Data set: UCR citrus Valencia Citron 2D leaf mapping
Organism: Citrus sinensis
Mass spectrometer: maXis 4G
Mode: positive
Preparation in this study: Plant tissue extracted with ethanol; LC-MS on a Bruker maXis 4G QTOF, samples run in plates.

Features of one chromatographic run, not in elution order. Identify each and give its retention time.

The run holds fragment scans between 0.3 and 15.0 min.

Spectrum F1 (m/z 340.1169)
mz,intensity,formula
340.117,100,C19H18NO5+ (precursor)
338.109,4,
326.106,1,
325.094,6,
324.087,1,C18H14NO5+ (CH4 lost)
311.076,4,
310.071,24,C17H12NO5+ (C2H6 lost)
308.090,4,C18H14NO4+ (CH4O lost)
307.078,1,
296.095,1,
292.063,2,C17H10NO4+ (C2H8O lost)
284.055,5,C15H10NO5+ (C4H8 lost)
282.075,3,C16H12NO4+ (C3H6O lost)
264.065,5,C16H10NO3+ (C3H8O2 lost)
Interpretation: C19H18NO5+; most likely C19H17NO5 as [M+H]+. No structure assigned. Estimated probability 0.96. Elutes at 5.9 min.
Chance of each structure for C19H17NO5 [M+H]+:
- COc1c(O)ccc2c(=O)c3c(O)cc4c(c3[nH]c12)C=CC(C)(C)O4 (0.20)
- Citracridone III, Cn1c2c(O)c(O)ccc2c(=O)c2c(O)cc3c(c21)C=CC(C)(C)O3 (0.05)
- something else (0.75)

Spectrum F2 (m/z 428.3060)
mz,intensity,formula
428.306,100,C29H38N3+ (precursor)
399.264,2,
398.258,1,C27H32N3+ (C2H6 lost)
386.242,1,
385.248,6,
384.245,18,C26H30N3+ (C3H8 lost)
370.242,1,
355.212,1,
354.200,1,
340.181,3,
Interpretation: The ion is C29H38N3+. Estimated probability 0.91. Elutes at 7.7 min.
Chance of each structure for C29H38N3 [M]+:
- CCNc1ccc(C(=C2C=CC(=[N+](CC)CC)C=C2)c2ccc(N(CC)CC)cc2)cc1 (0.07)
- CCN(CC)c1ccc(C(=C2C=CC(=[N+](C)C)C=C2)c2ccc(N(CC)CC)cc2)cc1 (0.06)
- something else (0.87)

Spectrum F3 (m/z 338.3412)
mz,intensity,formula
338.342,100,C22H44NO+ (precursor)
321.314,16,C22H41O+ (NH3 lost)
303.305,4,C22H39+ (H2O + NH3 lost)
149.132,6,C11H17+
142.121,3,
125.090,2,
114.091,4,C6H12NO+
111.116,3,C8H15+
111.078,2,
100.076,2,C5H10NO+
97.101,5,C7H13+
97.066,2,C6H9O+
83.086,4,C6H11+
81.073,2,
Interpretation: C22H44NO+; most likely C22H43NO as [M+H]+. No structure assigned. Likely class: Fatty Acyls. Estimated probability 0.92. Elutes at 11.3 min.

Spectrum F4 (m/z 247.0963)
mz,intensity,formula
247.095,31,C14H15O4+ (precursor)
230.089,13,
229.086,100,C14H13O3+ (H2O lost)
214.062,12,
213.055,18,C13H9O3+ (CH6O lost)
211.076,3,
201.090,2,
190.051,2,
189.052,5,
186.067,2,
176.045,2,
175.041,7,
168.056,3,
145.100,2,
Interpretation: The ion is C14H15O4+. Likely class: Coumarins and derivatives. Estimated probability 1.00. Elutes at 3.2 min.

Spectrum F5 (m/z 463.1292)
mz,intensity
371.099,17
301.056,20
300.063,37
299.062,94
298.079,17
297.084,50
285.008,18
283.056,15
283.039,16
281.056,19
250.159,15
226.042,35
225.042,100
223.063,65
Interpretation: The ion is C23H22F3N2O3S+. Estimated probability 0.92. Elutes at 9.1 min.

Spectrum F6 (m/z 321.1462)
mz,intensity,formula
321.146,100,C19H22NaO3+ (precursor)
319.223,1,
307.685,1,
305.077,1,
279.166,1,
258.265,1,
254.122,2,
253.083,12,C14H14NaO3+ (C5H8 lost)
252.077,4,
218.142,1,
195.065,2,
189.062,1,
185.134,1,C14H17+
155.079,1,
Interpretation: C19H22NaO3+; most likely C19H22O3 as [M+Na]+. No structure assigned. Another ion of the same compound would help confirm this. Estimated probability 0.90. Elutes at 8.1 min.

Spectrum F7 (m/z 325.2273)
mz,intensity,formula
325.228,100,C21H29N2O+ (precursor)
296.188,11,
295.185,1,
282.171,4,
281.165,37,C18H21N2O+ (C3H8 lost)
254.142,1,
253.132,2,C16H17N2O+ (C5H12 lost)
252.133,2,
237.103,3,
227.070,1,
177.109,1,
176.106,17,C11H14NO+
148.112,1,
148.077,2,C9H10NO+
Interpretation: The ion is C21H29N2O+. Estimated probability 1.00. Elutes at 7.3 min.

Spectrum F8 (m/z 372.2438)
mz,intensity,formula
372.244,100,C25H30N3+ (precursor)
358.221,1,
357.218,7,
356.212,24,C24H26N3+ (CH4 lost)
341.188,1,
340.182,2,
328.194,1,
269.123,1,
251.152,2,C17H19N2+
239.079,1,
236.132,1,
220.098,1,
Interpretation: Putatively Gentian violet cation (C25H30N3, [M]+): C[N+](C)=C1C=CC(=C(c2ccc(N(C)C)cc2)c2ccc(N(C)C)cc2)C=C1. Elutes at 6.2 min.

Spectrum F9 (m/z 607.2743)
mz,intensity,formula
547.255,51,C29H39O10+ (C2H4O2 lost)
488.239,34,
487.231,89,C27H35O8+
470.229,33,
469.223,100,
459.244,38,
451.218,71,C20H35O11+
441.230,49,
423.215,91,C26H31O5+
405.210,35,C19H33O9+
381.205,45,C24H29O4+
363.202,35,C17H31O8+
355.191,41,C22H27O4+
195.116,43,C15H15+
Interpretation: C31H43O12+; most likely C31H42O12 as [M+H]+. No structure assigned. Estimated probability 0.92. Elutes at 3.7 min.

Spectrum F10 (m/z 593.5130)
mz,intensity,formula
593.519,31,C37H69O5+ (precursor)
591.869,11,
576.506,26,
575.504,41,C37H67O4+ (H2O lost)
411.349,11,C25H47O4+
382.743,11,
338.284,21,
337.276,100,C21H37O3+
314.281,21,
313.273,64,C19H37O3+
310.311,15,
263.235,32,C18H31O+
250.890,12,
184.890,16,
Interpretation: The ion is C37H69O5+. Estimated probability 0.98. Elutes at 12.7 min.

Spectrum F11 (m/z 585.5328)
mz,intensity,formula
583.419,10,
576.928,7,
526.864,8,
501.796,7,
449.923,8,
347.243,8,
343.864,8,
307.124,7,
305.266,29,
304.261,100,
297.094,8,
289.203,9,
201.166,7,
159.111,7,C7H15N2O2+
Interpretation: The ion is C36H70N2NaO2+. Another ion of the same compound would help confirm this. Estimated probability 0.98. Elutes at 9.4 min.
